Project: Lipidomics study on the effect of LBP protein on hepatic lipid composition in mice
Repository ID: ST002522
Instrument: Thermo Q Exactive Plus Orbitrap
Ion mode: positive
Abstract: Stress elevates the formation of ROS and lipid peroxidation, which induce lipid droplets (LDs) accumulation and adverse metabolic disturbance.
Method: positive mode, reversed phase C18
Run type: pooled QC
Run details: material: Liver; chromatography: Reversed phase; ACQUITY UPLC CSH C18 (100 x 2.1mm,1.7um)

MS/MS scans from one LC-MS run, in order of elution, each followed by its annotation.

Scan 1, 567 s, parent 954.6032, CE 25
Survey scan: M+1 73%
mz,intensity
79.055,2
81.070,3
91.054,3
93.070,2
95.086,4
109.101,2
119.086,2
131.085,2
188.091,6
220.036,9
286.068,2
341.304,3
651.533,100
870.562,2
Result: Composition C51H89NO13P+; not identified further. Likely class: Glycerophospholipids.
Annotated peaks: 220.036 = C7H11NO5P+; 188.091 = C8H14NO4+; 95.086 = C7H11+

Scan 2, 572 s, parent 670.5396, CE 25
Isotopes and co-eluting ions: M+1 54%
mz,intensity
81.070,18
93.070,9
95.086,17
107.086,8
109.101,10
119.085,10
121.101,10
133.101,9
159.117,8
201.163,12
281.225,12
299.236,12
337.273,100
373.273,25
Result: diacylglycerol; DG 18:2_21:5; C42H68O5; [M+NH4]+.
Annotated peaks: 373.273 = C24H37O3+; 299.236 = C21H31O+; 201.163 = C15H21+; 159.117 = C12H15+; 133.101 = C10H13+; 121.101 = C9H13+; 119.085 = C9H11+; 109.101 = C8H13+; 107.086 = C8H11+; 95.086 = C7H11+; 93.070 = C7H9+; 81.070 = C6H9+

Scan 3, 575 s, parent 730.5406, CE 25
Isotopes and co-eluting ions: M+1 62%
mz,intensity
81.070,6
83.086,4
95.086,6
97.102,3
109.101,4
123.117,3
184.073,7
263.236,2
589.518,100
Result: Composition C40H77NO8P+; not identified further. Likely class: Glycerophospholipids.
Annotated peaks: 589.518 = C38H69O4+ (C2H8NO4P lost); 184.073 = C5H15NO4P+; 109.101 = C8H13+; 95.086 = C7H11+; 81.070 = C6H9+
